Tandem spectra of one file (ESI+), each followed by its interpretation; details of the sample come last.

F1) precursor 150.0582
56.050 (I=999) (C3H6N+);
57.053 (I=25);
61.011 (I=385) (C2H5S+);
72.045 (I=15);
74.024 (I=48) (C2H4NO2+);
74.060 (I=84) (C3H8NO+);
82.014 (I=17);
84.044 (I=38) (C4H6NO+);
85.028 (I=34) (C4H5O2+);
86.993 (I=15);
87.026 (I=131) (C4H7S+);
88.076 (I=10);
89.060 (I=49);
100.024 (I=45);
102.055 (I=290) (C4H8NO2+);
103.058 (I=14);
104.053 (I=991) (C4H10NS+);
105.004 (I=16);
105.037 (I=19) (C4H9OS+);
105.056 (I=26);
105.963 (I=26);
110.008 (I=14);
128.019 (I=92);
132.066 (I=11);
133.032 (I=688) (C5H9O2S+);
134.035 (I=25);
146.030 (I=13);
150.058 (I=93) (C5H12NO2S+ (precursor))
Putatively Methionine (C5H11NO2S, [M+H]+): CSCCC(N)C(=O)O. (Organic acids and derivatives / Carboxylic acids and derivatives). tR 21 s.

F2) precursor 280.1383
72.081 (I=224) (C4H10N+);
84.081 (I=95) (C5H10N+);
85.028 (I=73) (C4H5O2+);
86.096 (I=35) (C5H12N+);
97.028 (I=32) (C5H5O2+);
99.044 (I=31);
102.091 (I=68) (C5H12NO+);
114.091 (I=40) (C6H12NO+);
118.086 (I=195) (C5H12NO2+);
127.039 (I=37);
130.086 (I=192) (C6H12NO2+);
143.058 (I=32);
150.091 (I=196) (C9H12NO+);
161.068 (I=31);
196.097 (I=498) (C10H14NO3+);
197.100 (I=26);
198.112 (I=95) (C10H16NO3+);
215.147 (I=37);
216.123 (I=634) (C10H18NO4+);
217.126 (I=46);
234.133 (I=179) (C10H20NO5+);
243.141 (I=25);
244.118 (I=562) (C11H18NO5+);
245.121 (I=36);
261.152 (I=28);
262.128 (I=999) (C11H20NO6+);
263.131 (I=62);
280.138 (I=62) (C11H22NO7+ (precursor))
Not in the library, but it fragments like a known compound (CC(C)(C)C(N)C(=O)OCC(=O)C(O)C(O)C(O)CO) offset by -14.0157 = -CH2. (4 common, 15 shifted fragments) Ion C11H22NO7+, neutral C11H21NO7. Probably one CH2 fewer (demethylated form or lower homolog); the site is not known. The scaffold is a hypothesis. tR 21 s.

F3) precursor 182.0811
56.965 (I=19);
75.044 (I=55);
84.081 (I=18);
85.028 (I=18);
87.044 (I=48);
89.060 (I=20);
91.054 (I=71) (C7H7+);
95.049 (I=33) (C6H7O+);
103.039 (I=112);
107.070 (I=29);
113.964 (I=45);
119.049 (I=252) (C8H7O+);
119.070 (I=27);
123.044 (I=391) (C7H7O2+);
124.047 (I=18);
126.044 (I=18);
131.019 (I=35);
136.076 (I=999) (C8H10NO+);
137.079 (I=51);
140.046 (I=32);
140.070 (I=19);
147.044 (I=189) (C9H7O2+);
154.035 (I=45);
165.054 (I=371) (C9H9O3+);
166.058 (I=24);
167.044 (I=25);
177.024 (I=21);
182.081 (I=41) (C9H12NO3+ (precursor))
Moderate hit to Tyrosine, NC(Cc1ccc(O)cc1)C(=O)O; C9H11NO3 as [M+H]+. The formula is firmer than the structure. Compound class: Organic acids and derivatives / Carboxylic acids and derivatives. tR 23 s.

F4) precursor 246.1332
70.065 (I=101) (C4H8N+);
72.081 (I=438) (C4H10N+);
84.044 (I=86) (C4H6NO+);
84.081 (I=220) (C5H10N+);
85.028 (I=52) (C4H5O2+);
86.096 (I=158) (C5H12N+);
87.031 (I=93);
112.076 (I=70) (C6H10NO+);
112.112 (I=76) (C7H14N+);
114.066 (I=176);
114.091 (I=55) (C6H12NO+);
116.070 (I=67) (C5H10NO2+);
118.086 (I=53) (C5H12NO2+);
126.091 (I=204) (C7H12NO+);
129.102 (I=76);
130.086 (I=68) (C6H12NO2+);
142.086 (I=51) (C7H12NO2+);
145.073 (I=231);
164.107 (I=93) (C10H14NO+);
172.097 (I=80) (C8H14NO3+);
182.117 (I=187) (C10H16NO2+);
200.128 (I=999) (C10H18NO3+);
201.132 (I=50);
210.112 (I=55) (C11H16NO3+);
218.139 (I=160) (C10H20NO4+);
228.123 (I=589) (C11H18NO4+);
229.154 (I=127);
246.133 (I=306) (C11H20NO5+ (precursor))
Composition C11H20NO5+; not identified further. Likely class: Carboxylic acids and derivatives. Confidence 1.00. tR 21 s.

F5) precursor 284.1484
72.045 (I=20);
93.070 (I=26);
99.044 (I=25);
103.054 (I=10);
121.065 (I=999) (C8H9O+);
122.068 (I=42);
128.070 (I=20);
146.081 (I=142) (C6H12NO3+);
150.091 (I=55) (C9H12NO+);
152.057 (I=100);
192.102 (I=10);
248.128 (I=26);
266.138 (I=879) (C14H20NO4+);
267.141 (I=69);
284.149 (I=60) (C14H22NO5+ (precursor))
C14H22NO5+; most likely C14H21NO5 as [M+H]+. No structure assigned. Confidence 0.90. tR 25 s.

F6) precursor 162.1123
55.055 (I=18);
56.050 (I=441) (C3H6N+);
57.053 (I=10);
58.066 (I=920) (C3H8N+);
59.069 (I=19);
61.029 (I=21);
69.034 (I=16);
72.081 (I=12);
73.065 (I=15);
74.024 (I=230) (C2H4NO2+);
74.060 (I=528) (C3H8NO+);
75.063 (I=11);
84.044 (I=124) (C4H6NO+);
84.960 (I=26);
85.028 (I=49) (C4H5O2+);
102.055 (I=999) (C4H8NO2+);
103.058 (I=26);
116.107 (I=706) (C6H14NO+);
117.055 (I=17);
117.110 (I=29);
121.064 (I=13);
162.112 (I=182) (C7H16NO3+ (precursor))
Composition C7H16NO3+; not identified further. Likely class: Carboxylic acids and derivatives. Confidence 1.00. tR 23 s.

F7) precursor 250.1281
72.081 (I=242) (C4H10N+);
84.081 (I=66) (C5H10N+);
85.028 (I=53) (C4H5O2+);
87.044 (I=58) (C4H7O2+);
88.076 (I=245) (C4H10NO+);
98.060 (I=43) (C5H8NO+);
100.076 (I=64) (C5H10NO+);
111.044 (I=41) (C6H7O2+);
126.055 (I=48) (C6H8NO2+);
128.070 (I=42) (C6H10NO2+);
130.086 (I=44) (C6H12NO2+);
131.057 (I=54);
138.055 (I=98) (C7H8NO2+);
150.091 (I=62) (C9H12NO+);
154.086 (I=58) (C8H12NO2+);
159.050 (I=69);
166.086 (I=266) (C9H12NO2+);
168.102 (I=162) (C9H14NO2+);
177.061 (I=85);
186.112 (I=571) (C9H16NO3+);
196.097 (I=120) (C10H14NO3+);
198.112 (I=54);
204.123 (I=165) (C9H18NO4+);
214.107 (I=759) (C10H16NO4+);
215.111 (I=44);
232.118 (I=999) (C10H18NO5+);
233.121 (I=68);
250.128 (I=98) (C10H20NO6+ (precursor))
C10H20NO6+; most likely C10H19NO6 as [M+H]+. No structure assigned. Confidence 0.89. tR 21 s.
Structure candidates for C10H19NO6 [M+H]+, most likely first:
- CC(C)C(NCC1(O)OCC(O)C1O)C(=O)O (in silico): 0.12
- CC(C)C(NCC(=O)C(O)C(O)CO)C(=O)O: 0.08
- not listed: 0.80

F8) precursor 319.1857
72.081 (I=747) (C4H10N+);
84.081 (I=133) (C5H10N+);
86.096 (I=999) (C5H12N+);
110.071 (I=185);
112.076 (I=476) (C6H10NO+);
116.070 (I=184) (C5H10NO2+);
120.081 (I=127) (C8H10N+);
121.065 (I=593) (C8H9O+);
138.091 (I=201) (C8H12NO+);
140.107 (I=872) (C8H14NO+);
143.118 (I=299) (C7H15N2O+);
148.060 (I=131) (C5H10NO4+);
154.086 (I=163) (C8H12NO2+);
157.133 (I=204) (C8H17N2O+);
163.028 (I=129);
171.149 (I=270) (C9H19N2O+);
172.097 (I=242) (C8H14NO3+);
173.128 (I=424) (C8H17N2O2+);
187.144 (I=344) (C9H19N2O2+);
190.107 (I=200) (C8H16NO4+);
201.123 (I=244) (C9H17N2O3+);
207.054 (I=179);
214.107 (I=137) (C10H16NO4+);
215.139 (I=130) (C10H19N2O3+);
261.130 (I=709);
283.165 (I=787) (C14H23N2O4+);
301.175 (I=460) (C14H25N2O5+);
319.185 (I=596) (C14H27N2O6+ (precursor))
Best ion formula, uncertain: C14H27N2O6+. Confidence 0.79. tR 25 s.

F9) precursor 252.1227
70.065 (I=44) (C4H8N+);
72.081 (I=218) (C4H10N+);
84.081 (I=65) (C5H10N+);
86.096 (I=78) (C5H12N+);
87.044 (I=92) (C4H7O2+);
89.042 (I=69);
89.060 (I=165) (C4H9O2+);
103.039 (I=250) (C4H7O3+);
120.081 (I=64) (C8H10N+);
121.065 (I=999) (C8H9O+);
121.085 (I=57);
122.068 (I=44);
129.102 (I=42);
131.070 (I=60) (C6H11O3+);
132.065 (I=150) (C5H10NO3+);
133.086 (I=99);
135.068 (I=82);
136.062 (I=50);
137.046 (I=57);
165.054 (I=52) (C9H9O3+);
198.112 (I=63) (C10H16NO3+);
206.118 (I=151) (C12H16NO2+);
216.105 (I=90);
216.123 (I=41);
223.047 (I=50);
234.062 (I=43);
234.114 (I=86);
252.123 (I=477) (C13H18NO4+ (precursor))
C13H18NO4+; most likely C13H17NO4 as [M+H]+. No structure assigned. Confidence 0.96. tR 28 s.

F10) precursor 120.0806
53.039 (I=6);
77.039 (I=14);
79.054 (I=9);
91.054 (I=164) (C7H7+);
93.070 (I=313) (C7H9+);
95.049 (I=87);
103.054 (I=447) (C8H7+);
104.057 (I=12);
105.045 (I=9);
118.065 (I=5);
120.081 (I=999) (C8H10N+ (precursor))
Composition C8H10N+; not identified further. Confidence 1.00. tR 27 s.

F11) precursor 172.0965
56.965 (I=48);
70.065 (I=184) (C4H8N+);
72.081 (I=100) (C4H10N+);
84.044 (I=47) (C4H6NO+);
84.081 (I=423) (C5H10N+);
84.960 (I=74);
86.060 (I=76) (C4H8NO+);
86.096 (I=425) (C5H12N+);
98.096 (I=108) (C6H12N+);
101.008 (I=37);
113.107 (I=133);
114.055 (I=38);
114.091 (I=327) (C6H12NO+);
115.087 (I=58);
116.071 (I=328) (C5H10NO2+);
119.019 (I=166);
126.091 (I=999) (C7H12NO+);
127.095 (I=46);
131.055 (I=68);
132.102 (I=99);
137.029 (I=41);
144.102 (I=49) (C7H14NO2+);
145.017 (I=111);
149.066 (I=62);
153.102 (I=55);
156.113 (I=166);
163.028 (I=144);
172.097 (I=534) (C8H14NO3+ (precursor))
Composition C8H14NO3+; not identified further. Likely class: Carboxylic acids and derivatives. Confidence 1.00. tR 22 s.

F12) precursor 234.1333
70.065 (I=70) (C4H8N+);
72.081 (I=163) (C4H10N+);
84.081 (I=34);
84.960 (I=42);
85.028 (I=48) (C4H5O2+);
86.096 (I=364) (C5H12N+);
87.100 (I=43);
88.076 (I=413) (C4H10NO+);
98.060 (I=67) (C5H8NO+);
100.076 (I=114) (C5H10NO+);
112.076 (I=61) (C6H10NO+);
138.091 (I=434) (C8H12NO+);
142.086 (I=49) (C7H12NO2+);
145.073 (I=158);
154.086 (I=45) (C8H12NO2+);
156.102 (I=95) (C8H14NO2+);
180.102 (I=50) (C10H14NO2+);
182.117 (I=45);
188.128 (I=37);
189.043 (I=37);
198.112 (I=999) (C10H16NO3+);
199.116 (I=52);
199.144 (I=36);
200.128 (I=49);
207.054 (I=54);
216.123 (I=669) (C10H18NO4+);
217.126 (I=39);
234.133 (I=75) (C10H20NO5+ (precursor))
Composition C10H20NO5+; not identified further. Confidence 0.99. tR 21 s.

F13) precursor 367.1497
85.028 (I=199) (C4H5O2+);
120.081 (I=127);
130.065 (I=333) (C9H8N+);
132.081 (I=179) (C9H10N+);
138.055 (I=131);
144.081 (I=355) (C10H10N+);
146.060 (I=486) (C9H8NO+);
156.081 (I=255) (C11H10N+);
168.081 (I=124) (C12H10N+);
170.060 (I=101) (C11H8NO+);
183.092 (I=94) (C12H11N2+);
188.070 (I=999) (C11H10NO2+);
202.086 (I=164) (C12H12NO2+);
207.113 (I=135);
210.091 (I=99) (C14H12NO+);
218.066 (I=121) (C8H12NO6+);
222.044 (I=108);
229.097 (I=701) (C13H13N2O2+);
230.081 (I=97) (C13H12NO3+);
240.102 (I=112) (C15H14NO2+);
258.112 (I=231) (C15H16NO3+);
271.107 (I=103);
276.122 (I=229) (C15H18NO4+);
303.133 (I=104) (C16H19N2O4+);
313.117 (I=113);
331.128 (I=173);
332.112 (I=454) (C17H18NO6+);
349.139 (I=408)
Level 3: C17H22N2O7 | [M+H]+ | 1-beta-D-Glucopyranosyl-L-tryptophan or isomer | NC(Cc1cn(C2OC(CO)C(O)C(O)C2O)c2ccccc12)C(=O)O. Belongs to Nucleoside and nucleotide analogues. tR 33 s.

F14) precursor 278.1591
57.034 (I=27);
69.070 (I=29);
83.049 (I=23) (C5H7O+);
84.044 (I=27) (C4H6NO+);
85.028 (I=35) (C4H5O2+);
86.096 (I=248) (C5H12N+);
87.031 (I=55);
88.039 (I=79);
98.096 (I=63);
115.075 (I=19);
128.107 (I=37) (C7H14NO+);
129.055 (I=26);
132.102 (I=51) (C6H14NO2+);
140.107 (I=122) (C8H14NO+);
144.102 (I=40);
145.073 (I=238);
156.102 (I=27);
178.122 (I=50) (C11H16NO+);
186.113 (I=45) (C9H16NO3+);
196.133 (I=135) (C11H18NO2+);
214.144 (I=999) (C11H20NO3+);
215.147 (I=64);
224.128 (I=56) (C12H18NO3+);
232.154 (I=254) (C11H22NO4+);
242.138 (I=772) (C12H20NO4+);
243.141 (I=55);
260.149 (I=910) (C12H22NO5+);
261.152 (I=69)
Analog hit: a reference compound | CC(C)CC(NC(C=O)C(O)C(O)C(O)CO)C(=O)O | [M+H]+ | delta -15.9949 | -O. 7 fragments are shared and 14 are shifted. That gives C12H23NO6 ([M+H]+). The formula is firmer than the structure. tR 23 s.

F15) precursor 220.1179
57.070 (I=25) (C4H9+);
60.045 (I=219);
69.070 (I=41) (C5H9+);
72.045 (I=83) (C3H6NO+);
72.081 (I=42);
85.065 (I=77) (C5H9O+);
86.096 (I=217) (C5H12N+);
90.055 (I=999) (C3H8NO2+);
95.049 (I=44) (C6H7O+);
98.023 (I=78) (C4H4NO2+);
103.075 (I=76) (C5H11O2+);
116.034 (I=150) (C4H6NO3+);
124.076 (I=132) (C7H10NO+);
130.065 (I=26);
132.102 (I=198);
139.051 (I=75);
142.086 (I=69) (C7H12NO2+);
156.138 (I=91);
158.060 (I=59);
166.086 (I=30) (C9H12NO2+);
173.128 (I=147);
174.112 (I=25) (C8H16NO3+);
174.132 (I=26);
175.086 (I=155);
184.097 (I=227) (C9H14NO3+);
202.107 (I=311) (C9H16NO4+);
202.143 (I=44);
220.117 (I=290) (C9H18NO5+ (precursor))
[M+H]+ of C9H17NO5. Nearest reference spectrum pantothenic acid, CC(C)(CO)C(O)C(=O)NCCC(=O)O; the fit is partial, so an isomer is as likely. Class: Organic oxygen compounds / Organooxygen compounds. tR 30 s.

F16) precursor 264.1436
72.081 (I=158);
83.049 (I=19);
84.081 (I=60);
85.028 (I=31) (C4H5O2+);
86.096 (I=94) (C5H12N+);
87.031 (I=43);
88.039 (I=23) (C3H6NO2+);
101.060 (I=31);
114.091 (I=23);
118.086 (I=33);
126.091 (I=95);
130.086 (I=33);
131.058 (I=49);
132.102 (I=19) (C6H14NO2+);
145.073 (I=112);
164.107 (I=57) (C10H14NO+);
172.096 (I=26);
175.028 (I=18);
182.117 (I=176) (C10H16NO2+);
200.128 (I=999) (C10H18NO3+);
201.131 (I=53);
210.112 (I=53) (C11H16NO3+);
218.139 (I=271) (C10H20NO4+);
228.123 (I=718) (C11H18NO4+);
229.126 (I=39);
246.133 (I=905) (C11H20NO5+);
247.137 (I=54);
264.144 (I=30) (C11H22NO6+ (precursor))
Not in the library, but it fragments like a known compound (CC(C)CC(NC(C=O)C(O)C(O)C(O)CO)C(=O)O) offset by -30.0106 = -CH2O. (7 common, 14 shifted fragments) Formula C11H21NO6, [M+H]+. Treat the relationship as a lead only. tR 22 s.

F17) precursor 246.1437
69.070 (I=118) (C5H9+);
70.065 (I=67) (C4H8N+);
72.081 (I=174) (C4H10N+);
75.055 (I=83);
84.081 (I=609) (C5H10N+);
86.096 (I=999) (C5H12N+);
87.055 (I=212) (C3H7N2O+);
88.039 (I=202) (C3H6NO2+);
98.024 (I=76) (C4H4NO2+);
100.076 (I=271);
110.024 (I=79) (C5H4NO2+);
112.112 (I=92);
116.070 (I=70) (C5H10NO2+);
129.102 (I=152) (C6H13N2O+);
132.102 (I=434) (C6H14NO2+);
141.102 (I=339) (C7H13N2O+);
143.118 (I=708) (C7H15N2O+);
147.113 (I=88);
154.086 (I=147);
166.086 (I=395) (C9H12NO2+);
171.113 (I=85);
172.096 (I=64);
183.113 (I=89) (C9H15N2O2+);
187.107 (I=232) (C8H15N2O3+);
201.123 (I=246) (C9H17N2O3+);
212.091 (I=355);
229.118 (I=127) (C10H17N2O4+);
229.154 (I=220)
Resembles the [M+H]+ spectrum of aspartylleucine (CC(C)CC(NC(=O)C(N)CC(=O)O)C(=O)O, m/z 247.1288); the precursor differs by +HN -O. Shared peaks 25, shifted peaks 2. That gives C10H19N3O4 ([M+H]+). The formula is firmer than the structure. tR 30 s.

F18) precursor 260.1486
57.034 (I=37);
69.070 (I=46) (C5H9+);
72.081 (I=36);
83.049 (I=31);
84.044 (I=54) (C4H6NO+);
85.028 (I=44) (C4H5O2+);
86.096 (I=402) (C5H12N+);
87.031 (I=116);
88.039 (I=120) (C3H6NO2+);
98.096 (I=73) (C6H12N+);
128.107 (I=59) (C7H14NO+);
129.054 (I=34);
132.102 (I=60) (C6H14NO2+);
140.107 (I=178) (C8H14NO+);
143.118 (I=54);
144.102 (I=33);
145.073 (I=354);
156.102 (I=45) (C8H14NO2+);
178.122 (I=54) (C11H16NO+);
186.112 (I=33);
196.133 (I=150) (C11H18NO2+);
214.144 (I=999) (C11H20NO3+);
215.147 (I=51);
224.128 (I=53) (C12H18NO3+);
232.154 (I=132) (C11H22NO4+);
242.138 (I=644) (C12H20NO4+);
243.141 (I=41);
260.149 (I=301) (C12H22NO5+ (precursor))
Composition C12H22NO5+; not identified further. Likely class: Carboxylic acids and derivatives. Confidence 0.98. tR 23 s.

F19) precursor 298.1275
69.034 (I=42) (C4H5O+);
85.028 (I=51) (C4H5O2+);
87.031 (I=69);
87.044 (I=46) (C4H7O2+);
91.054 (I=183) (C7H7+);
108.044 (I=60);
115.039 (I=47);
120.081 (I=431) (C8H10N+);
130.065 (I=149) (C9H8N+);
131.049 (I=55) (C9H7O+);
131.058 (I=171);
132.081 (I=230) (C9H10N+);
144.081 (I=112) (C10H10N+);
156.081 (I=173) (C11H10N+);
166.086 (I=79) (C9H12NO2+);
174.091 (I=55) (C11H12NO+);
176.070 (I=42);
178.086 (I=43) (C10H12NO2+);
198.091 (I=177) (C13H12NO+);
216.102 (I=191) (C13H14NO2+);
234.112 (I=999) (C13H16NO3+);
235.116 (I=76);
244.097 (I=97) (C14H14NO3+);
252.123 (I=114) (C13H18NO4+);
262.107 (I=960) (C14H16NO4+);
263.110 (I=82);
280.117 (I=837) (C14H18NO5+);
281.121 (I=73)
Level 3: related to the [M+H]+ ion of a known compound, O=CC(NC(Cc1ccccc1)C(=O)O)C(O)C(O)C(O)CO, with -CH2O (-30.0106 Da). (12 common, 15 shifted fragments) That gives C14H19NO6 ([M+H]+). The link is tentative. tR 30 s.

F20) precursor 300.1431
93.070 (I=27);
96.044 (I=60) (C5H6NO+);
121.065 (I=999) (C8H9O+);
122.068 (I=37);
138.091 (I=15);
144.065 (I=62) (C6H10NO3+);
150.091 (I=110) (C9H12NO+);
162.076 (I=82) (C6H12NO4+);
216.102 (I=58) (C13H14NO2+);
264.122 (I=147) (C14H18NO4+);
282.133 (I=987) (C14H20NO5+);
283.136 (I=65);
300.143 (I=138) (C14H22NO6+ (precursor))
C14H22NO6+; most likely C14H21NO6 as [M+H]+. No structure assigned. Confidence 0.99. tR 23 s.
Structure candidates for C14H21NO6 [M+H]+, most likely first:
- Oc1ccc(CCNCC2(O)OCC(O)C(O)C2O)cc1 (in silico): 0.06
- OCC1OC(O)(CNCCc2ccc(O)cc2)C(O)C1O (in silico): 0.05
- not listed: 0.89

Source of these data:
Sample origin: Homo sapiens
Instrument: Q Exactive
Study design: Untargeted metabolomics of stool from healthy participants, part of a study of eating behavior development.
Extract: ethanol-water (9:1)
Material: stool
Clinical group: healthy
Method: C18 RP-UHPLC, Q Exactive, positive mode
Dataset: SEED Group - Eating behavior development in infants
Tags: Metabolomics
